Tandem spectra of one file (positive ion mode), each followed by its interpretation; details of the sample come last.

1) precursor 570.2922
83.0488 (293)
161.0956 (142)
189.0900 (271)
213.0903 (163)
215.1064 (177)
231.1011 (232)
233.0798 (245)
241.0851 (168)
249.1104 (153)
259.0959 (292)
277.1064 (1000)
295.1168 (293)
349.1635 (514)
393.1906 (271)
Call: Likely formula C28H40O11 ([M+NH4]+, ion C28H44NO11+). Estimated probability 1.00. tR 2.8 min.
Annotated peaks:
83.0488: C5H7O+
161.0956: C11H13O+
189.0900: C12H13O2+
213.0903: C14H13O2+
215.1064: C14H15O2+
231.1011: C14H15O3+
233.0798: C13H13O4+
241.0851: C15H13O3+
249.1104: C14H17O4+
259.0959: C15H15O4+
277.1064: C15H17O5+
295.1168: C15H19O6+
349.1635: C19H25O6+
393.1906: C21H29O7+ loss of C7H15NO4
Possible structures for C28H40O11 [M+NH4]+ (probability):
18% CC=C(C)C(=O)OC1C(C)=C2C(C1OC(=O)CCCCC)C(C)(OC(C)=O)CC(O)C1(O)C2OC(=O)C1(C)O
82% none of these

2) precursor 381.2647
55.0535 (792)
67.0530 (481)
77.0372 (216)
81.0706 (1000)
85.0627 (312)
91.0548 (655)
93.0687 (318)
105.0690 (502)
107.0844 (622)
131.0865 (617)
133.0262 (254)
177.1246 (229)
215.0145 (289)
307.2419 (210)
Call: The ion is C22H37O5+. Estimated probability 0.99. tR 2.8 min.
Annotated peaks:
55.0535: C4H7+
67.0530: C5H7+
77.0372: C6H5+
81.0706: C6H9+
91.0548: C7H7+
93.0687: C7H9+
105.0690: C8H9+
107.0844: C8H11+
Possible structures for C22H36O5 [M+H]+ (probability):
22% Limaprost, CCCCC(C)CC(O)C=CC1C(O)CC(=O)C1CCCCC=CC(=O)O
78% none of these

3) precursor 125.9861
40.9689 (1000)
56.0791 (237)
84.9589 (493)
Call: Not annotated. tR 2.9 min.

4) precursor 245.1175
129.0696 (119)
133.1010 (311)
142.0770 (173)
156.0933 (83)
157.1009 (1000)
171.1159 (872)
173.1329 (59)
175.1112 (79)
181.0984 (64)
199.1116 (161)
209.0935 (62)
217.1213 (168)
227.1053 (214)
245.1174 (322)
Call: The ion is C15H17O3+. Estimated probability 1.00. tR 2.9 min.
Annotated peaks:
129.0696: C10H9+ loss of C5H8O3
133.1010: C10H13+ loss of C5H4O3
142.0770: C11H10+•
157.1009: C12H13+ loss of C3H4O3
171.1159: C13H15+ loss of C2H2O3
173.1329: C13H17+ loss of C2O3
175.1112: C12H15O+ loss of C3H2O2
199.1116: C14H15O+ loss of CH2O2
217.1213: C14H17O2+ loss of CO
227.1053: C15H15O2+ loss of H2O
245.1174: precursor

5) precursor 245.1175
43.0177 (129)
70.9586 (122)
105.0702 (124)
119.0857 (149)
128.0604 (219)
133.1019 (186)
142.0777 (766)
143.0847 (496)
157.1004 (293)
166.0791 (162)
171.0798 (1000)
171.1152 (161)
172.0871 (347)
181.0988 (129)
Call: The ion is C15H17O3+. Estimated probability 0.99. tR 3.0 min.
Annotated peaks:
43.0177: C2H3O+
105.0702: C8H9+ loss of C7H8O3
119.0857: C9H11+ loss of C6H6O3
133.1019: C10H13+ loss of C5H4O3
142.0777: C11H10+•
143.0847: C11H11+ loss of C4H6O3
157.1004: C12H13+ loss of C3H4O3
171.0798: C12H11O+ loss of C3H6O2
171.1152: C13H15+ loss of C2H2O3
172.0871: C12H12O+•

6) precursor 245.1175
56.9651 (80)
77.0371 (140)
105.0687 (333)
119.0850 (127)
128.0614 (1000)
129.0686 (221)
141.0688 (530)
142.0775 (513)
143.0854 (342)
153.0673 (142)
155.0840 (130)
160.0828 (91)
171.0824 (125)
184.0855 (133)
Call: The ion is C15H17O3+. Estimated probability 0.99. tR 3.0 min.
Annotated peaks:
105.0687: C8H9+ loss of C7H8O3
119.0850: C9H11+ loss of C6H6O3
128.0614: C10H8+•
129.0686: C10H9+ loss of C5H8O3
141.0688: C11H9+ loss of C4H8O3
142.0775: C11H10+•
143.0854: C11H11+ loss of C4H6O3
155.0840: C12H11+ loss of C3H6O3

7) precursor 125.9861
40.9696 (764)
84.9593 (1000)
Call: Not annotated. tR 3.0 min.

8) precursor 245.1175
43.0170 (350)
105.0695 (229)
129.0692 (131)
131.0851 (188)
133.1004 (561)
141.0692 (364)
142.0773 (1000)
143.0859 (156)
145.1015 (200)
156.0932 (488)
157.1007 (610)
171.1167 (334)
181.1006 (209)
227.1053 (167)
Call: The ion is C15H17O3+. Estimated probability 1.00. tR 3.0 min.
Annotated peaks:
43.0170: C2H3O+
105.0695: C8H9+ loss of C7H8O3
129.0692: C10H9+ loss of C5H8O3
131.0851: C10H11+ loss of C5H6O3
133.1004: C10H13+ loss of C5H4O3
141.0692: C11H9+ loss of C4H8O3
142.0773: C11H10+•
143.0859: C11H11+ loss of C4H6O3
145.1015: C11H13+ loss of C4H4O3
156.0932: C12H12+•
157.1007: C12H13+ loss of C3H4O3
171.1167: C13H15+ loss of C2H2O3
181.1006: C14H13+ loss of CH2O2 + H2O
227.1053: C15H15O2+ loss of H2O

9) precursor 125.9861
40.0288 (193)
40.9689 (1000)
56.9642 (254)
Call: Unknown. tR 3.0 min.

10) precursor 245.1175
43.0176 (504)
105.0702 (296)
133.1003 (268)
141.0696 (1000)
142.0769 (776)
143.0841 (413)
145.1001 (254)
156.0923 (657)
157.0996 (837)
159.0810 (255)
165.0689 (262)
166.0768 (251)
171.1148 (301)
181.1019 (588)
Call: The ion is C15H17O3+. Estimated probability 1.00. tR 3.1 min.
Annotated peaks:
43.0176: C2H3O+
105.0702: C8H9+ loss of C7H8O3
133.1003: C10H13+ loss of C5H4O3
141.0696: C11H9+ loss of C4H8O3
142.0769: C11H10+•
143.0841: C11H11+ loss of C4H6O3
145.1001: C11H13+ loss of C4H4O3
156.0923: C12H12+•
157.0996: C12H13+ loss of C3H4O3
159.0810: C11H11O+ loss of C4H6O2
165.0689: C13H9+ loss of C2H8O3
166.0768: C13H10+•
181.1019: C14H13+ loss of CH2O2 + H2O

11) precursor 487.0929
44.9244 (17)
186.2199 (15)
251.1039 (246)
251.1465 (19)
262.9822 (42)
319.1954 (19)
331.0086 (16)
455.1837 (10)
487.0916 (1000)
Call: No annotation. tR 3.1 min.

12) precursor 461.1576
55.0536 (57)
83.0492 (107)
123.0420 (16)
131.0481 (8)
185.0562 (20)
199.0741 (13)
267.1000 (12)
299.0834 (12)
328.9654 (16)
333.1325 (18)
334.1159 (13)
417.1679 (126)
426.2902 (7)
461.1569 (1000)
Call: Likely formula C25H26O7 ([M+Na]+, ion C25H26NaO7+). Estimated probability 0.92. tR 3.2 min.
Annotated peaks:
55.0536: C4H7+
83.0492: C5H7O+
123.0420: C5H8NaO2+
131.0481: C9H7O+
185.0562: C10H10NaO2+
199.0741: C13H11O2+
333.1325: C18H21O6+ loss of C7H5NaO
334.1159: C19H19NaO4+•
417.1679: C24H26NaO5+ loss of CO2
461.1569: precursor

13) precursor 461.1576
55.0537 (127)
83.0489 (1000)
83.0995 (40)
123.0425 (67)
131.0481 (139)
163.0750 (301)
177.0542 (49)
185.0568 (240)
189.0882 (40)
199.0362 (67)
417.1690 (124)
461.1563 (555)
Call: Likely formula C25H26O7 ([M+Na]+, ion C25H26NaO7+). Estimated probability 0.95. tR 3.2 min.
Annotated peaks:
55.0537: C4H7+
83.0489: C5H7O+
131.0481: C9H7O+
163.0750: C10H11O2+
177.0542: C10H9O3+
185.0568: C10H10NaO2+
189.0882: C10H14NaO2+
199.0362: C10H8NaO3+
417.1690: C24H26NaO5+ loss of CO2
461.1563: precursor

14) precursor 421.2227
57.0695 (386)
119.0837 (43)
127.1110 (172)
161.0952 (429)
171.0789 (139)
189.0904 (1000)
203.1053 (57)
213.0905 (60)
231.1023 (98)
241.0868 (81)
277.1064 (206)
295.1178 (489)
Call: The ion is C23H33O7+. Possibly formed in the source. Estimated probability 0.92. tR 3.2 min.
Annotated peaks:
57.0695: C4H9+
127.1110: C8H15O+
161.0952: C11H13O+
171.0789: C12H11O+
189.0904: C12H13O2+
203.1053: C13H15O2+
213.0905: C14H13O2+
231.1023: C14H15O3+ loss of C9H18O4
277.1064: C15H17O5+ loss of C8H16O2
295.1178: C15H19O6+ loss of C8H14O

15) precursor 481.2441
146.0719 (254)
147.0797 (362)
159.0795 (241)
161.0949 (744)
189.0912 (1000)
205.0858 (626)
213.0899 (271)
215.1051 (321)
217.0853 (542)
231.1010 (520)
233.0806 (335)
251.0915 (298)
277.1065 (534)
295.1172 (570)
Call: Likely formula C25H36O9 ([M+H]+, ion C25H37O9+). Likely class: Prenol lipids. Estimated probability 0.95. tR 3.3 min.
Annotated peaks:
146.0719: C10H10O+•
147.0797: C10H11O+
159.0795: C11H11O+
161.0949: C11H13O+
189.0912: C12H13O2+
205.0858: C12H13O3+
213.0899: C14H13O2+
215.1051: C14H15O2+
217.0853: C13H13O3+
231.1010: C14H15O3+
233.0806: C13H13O4+
251.0915: C13H15O5+
277.1065: C15H17O5+
295.1172: C15H19O6+ loss of C10H18O3

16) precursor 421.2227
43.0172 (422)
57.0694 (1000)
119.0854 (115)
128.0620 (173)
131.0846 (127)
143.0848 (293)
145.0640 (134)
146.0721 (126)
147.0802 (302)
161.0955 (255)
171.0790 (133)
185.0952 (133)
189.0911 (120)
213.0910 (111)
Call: The ion is C23H33O7+. Possibly formed in the source. Estimated probability 0.94. tR 3.4 min.
Annotated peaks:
43.0172: C2H3O+
57.0694: C4H9+
119.0854: C9H11+
128.0620: C10H8+•
131.0846: C10H11+
143.0848: C11H11+
145.0640: C10H9O+
146.0721: C10H10O+•
147.0802: C10H11O+
161.0955: C11H13O+
171.0790: C12H11O+
185.0952: C13H13O+
189.0911: C12H13O2+
213.0910: C14H13O2+

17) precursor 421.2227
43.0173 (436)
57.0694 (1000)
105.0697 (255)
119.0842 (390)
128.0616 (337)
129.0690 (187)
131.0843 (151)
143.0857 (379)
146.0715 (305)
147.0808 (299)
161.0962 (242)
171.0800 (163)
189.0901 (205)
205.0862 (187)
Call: The ion is C23H33O7+. Possibly formed in the source. Estimated probability 0.94. tR 3.5 min.
Annotated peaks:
43.0173: C2H3O+
57.0694: C4H9+
105.0697: C8H9+
119.0842: C9H11+
128.0616: C10H8+•
129.0690: C10H9+
131.0843: C10H11+
143.0857: C11H11+
146.0715: C10H10O+•
147.0808: C10H11O+
161.0962: C11H13O+
171.0800: C12H11O+
189.0901: C12H13O2+
205.0862: C12H13O3+

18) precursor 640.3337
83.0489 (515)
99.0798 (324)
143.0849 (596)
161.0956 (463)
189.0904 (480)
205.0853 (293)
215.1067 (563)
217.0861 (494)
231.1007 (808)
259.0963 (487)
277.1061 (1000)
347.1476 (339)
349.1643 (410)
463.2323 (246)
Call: The ion is C32H50NO12+. Estimated probability 0.97. tR 3.6 min.
Annotated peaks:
83.0489: C5H7O+
99.0798: C6H11O+
143.0849: C11H11+
161.0956: C11H13O+
189.0904: C12H13O2+
205.0853: C12H13O3+
215.1067: C14H15O2+
217.0861: C13H13O3+
231.1007: C14H15O3+
259.0963: C15H15O4+
277.1061: C15H17O5+
347.1476: C19H23O6+
349.1643: C19H25O6+
463.2323: C25H35O8+ loss of C7H15NO4

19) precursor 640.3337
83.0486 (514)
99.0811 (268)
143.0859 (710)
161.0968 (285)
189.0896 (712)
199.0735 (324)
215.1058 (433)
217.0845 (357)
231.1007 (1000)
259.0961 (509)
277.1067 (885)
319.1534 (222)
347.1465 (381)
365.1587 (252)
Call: Likely formula C32H46O12 ([M+NH4]+, ion C32H50NO12+). Likely class: Carboxylic acids and derivatives. Estimated probability 0.94. tR 3.6 min.
Annotated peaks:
83.0486: C5H7O+
99.0811: C6H11O+
143.0859: C11H11+
161.0968: C11H13O+
189.0896: C12H13O2+
199.0735: C13H11O2+
215.1058: C14H15O2+
217.0845: C13H13O3+
231.1007: C14H15O3+
259.0961: C15H15O4+
277.1067: C15H17O5+
319.1534: C18H23O5+
347.1465: C19H23O6+
365.1587: C19H25O7+
Possible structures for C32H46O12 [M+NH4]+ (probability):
43% thapsigargicin, CC=C(C)C(=O)OC1C(C)=C2C(C1OC(=O)CCCCC)C(C)(OC(C)=O)CC(OC(=O)CCC)C1(O)C2OC(=O)C1(C)O
7% CC=C(C)C(=O)OC1C(C)=C2C(C1OC(=O)CCCC)C(C)(OC(C)=O)CC(OC(=O)C(C)CC)C1(O)C2OC(=O)C1(C)O
50% none of these

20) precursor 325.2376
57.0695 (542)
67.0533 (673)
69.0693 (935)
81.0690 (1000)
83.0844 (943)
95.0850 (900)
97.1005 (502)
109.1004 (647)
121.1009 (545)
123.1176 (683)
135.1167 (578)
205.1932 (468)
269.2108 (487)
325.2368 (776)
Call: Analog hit: MG 16:1 | [M+H-H2O]+ | delta +13.9793 | +O -H2. Ion formula C19H33O4+. Probably CH2 oxidized to a carbonyl; the site is not known. The formula is firmer than the structure. tR 3.7 min.
Annotated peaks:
57.0695: C4H9+
67.0533: C5H7+
69.0693: C5H9+
81.0690: C6H9+
83.0844: C6H11+
95.0850: C7H11+
97.1005: C7H13+
109.1004: C8H13+
121.1009: C9H13+
123.1176: C9H15+
135.1167: C10H15+ loss of C9H18O4
325.2368: precursor

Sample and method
Organism: Thapsia garganica
Preparation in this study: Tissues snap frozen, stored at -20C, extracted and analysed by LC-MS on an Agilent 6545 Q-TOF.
Dataset: Thapsia Chemical Defense
Tags: Thapsia, Chemical defense, Thapsigargin, Nortrilobolide
